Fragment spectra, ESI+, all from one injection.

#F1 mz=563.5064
71.0864/5 [C5H11+]
81.0709/18 [C6H9+]
95.0867/31 [C7H11+]
109.1024/11 [C8H13+]
563.5027/100 [C36H67O4+ (precursor)]
Ion formula C36H67O4+; adduct and structure open. RT = 20.9 min

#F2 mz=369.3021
67.0545/4 [C5H7+]
81.0700/17 [C6H9+]
95.0864/24 [C7H11+]
97.1020/7 [C7H13+]
109.1018/11 [C8H13+]
123.1181/4 [C9H15+]
369.3012/100 [C22H41O4+ (precursor)]
Ion formula C22H41O4+; adduct and structure open. RT = 14.0 min

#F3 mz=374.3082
81.0704/17 [C6H9+]
95.0864/20 [C7H11+]
107.0866/18 [C8H11+]
135.1176/20 [C10H15+]
147.1193/17
161.1335/22 [C12H17+]
267.9944/19
339.2689/31 [C24H35O+ loss of H2O + NH3]
356.2961/100 [C24H38NO+ loss of H2O]
374.3063/38 [C24H40NO2+ (precursor)]
Ion formula C24H40NO2+; adduct and structure open. Likely class: Steroids and steroid derivatives. RT = 8.3 min.
Structure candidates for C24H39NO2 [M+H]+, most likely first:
CC(CCC(N)=O)C1CCC2C3CC=C4CC(O)CCC4(C)C3CCC12C 43%
CC(CCC=O)C1CCC2C3C(=N)CC4CC(O)CCC4(C)C3CCC12C 3%
other 54%

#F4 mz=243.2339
71.0864/8 [C5H11+]
85.1016/13 [C6H13+]
97.1016/6 [C7H13+]
103.0761/8 [C5H11O2+]
111.0810/5 [C7H11O+]
187.1704/7 [C11H23O2+ loss of C4H8]
243.2327/100 [C15H31O2+ (precursor)]
C15H31O2+; most likely C15H30O2 as [M+H]+. No structure assigned. RT = 14.8 min

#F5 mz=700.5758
252.2708/12 [C17H34N+]
264.2700/100 [C18H34N+]
282.2803/14 [C18H36NO+]
520.5078/14 [C34H66NO2+]
682.5605/21 [C40H76NO7+ loss of H2O]
700.5786/2 [C40H78NO8+ (precursor)]
C40H78NO8+; most likely C40H77NO8 as [M+H]+. No structure assigned. Likely class: Sphingolipids. RT = 19.3 min

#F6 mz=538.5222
82.0656/3 [C5H8N+]
95.0863/1
252.2702/11 [C17H34N+]
256.2646/1 [C16H34NO+]
264.2701/100 [C18H34N+]
265.2732/20
282.2806/13 [C18H36NO+]
502.4982/3 [C34H64NO+ loss of 2 H2O]
520.5089/28 [C34H66NO2+ loss of H2O]
[M+H]+ of Cer 18:1;O2/16:0, C34H67NO3; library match, given at the level the spectrum supports. Compound class: ceramide. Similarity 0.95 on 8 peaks. RT = 21.3 min

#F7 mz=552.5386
82.0655/3
95.0869/2
109.1023/1
250.2545/4
252.2706/10 [C17H34N+]
264.2701/100 [C18H34N+]
278.2858/5
282.2808/13 [C18H36NO+]
516.5124/3 [C35H66NO+ loss of 2 H2O]
534.5235/30 [C35H68NO2+ loss of H2O]
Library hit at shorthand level: Cer 18:1;O2/17:0 | C35H69NO3 | [M+H]+. Double-bond positions are not determined. Belongs to ceramide. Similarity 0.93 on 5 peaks. RT = 22.3 min

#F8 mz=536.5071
79.0548/2
82.0654/4
95.0865/2
109.1016/1
252.2700/21 [C17H34N+]
264.2699/100 [C18H34N+]
282.2805/12 [C18H36NO+]
506.4920/4 [C33H64NO2+ loss of CH2O]
518.4925/14 [C34H64NO2+ loss of H2O]
536.5033/32 [C34H66NO3+ (precursor)]
Ion formula C34H66NO3+; adduct and structure open. Likely class: Sphingolipids. RT = 20.4 min

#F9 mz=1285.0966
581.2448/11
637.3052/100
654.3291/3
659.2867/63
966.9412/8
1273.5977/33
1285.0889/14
Unknown. RT = 15.8 min

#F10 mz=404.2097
69.0341/5 [C4H5O+]
91.0552/7 [C7H7+]
105.0710/56 [C8H9+]
119.0503/100 [C8H7O+]
121.0659/25 [C8H9O+]
129.0556/9 [C6H9O3+]
147.0676/8
265.1079/8 [C14H17O5+]
283.1211/9
387.1823/7 [C22H27O6+ loss of NH3]
C22H30NO6+; most likely C22H26O6 as [M+NH4]+. No structure assigned. RT = 9.2 min.
Structure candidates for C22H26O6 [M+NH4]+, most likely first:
Cc1ccc(C2OC3COC(c4ccc(C)cc4)OC3C(C(O)CO)O2)cc1 44%
Cc1ccc(C2OCC(C(O)C(O)C3COC(c4ccc(C)cc4)O3)O2)cc1 7%
Cc1ccc(C2OCC(C3OC(c4ccc(C)cc4)OC3C(O)CO)O2)cc1 4%
Cc1cccc(C2OC3COC(c4cccc(C)c4)OC3C(C(O)CO)O2)c1 3%
other 42%

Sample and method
Organism: Burkholderia cenocepacia
Mass spectrometer: impact II
Sample metadata: strain: C5424; time: 24 h; medium: SCFM2; extract: ethyl acetate liquid-liquid; dose: 30 uM
Data set: Burkholderia trimethoprim SCFM2vsLB
Tags: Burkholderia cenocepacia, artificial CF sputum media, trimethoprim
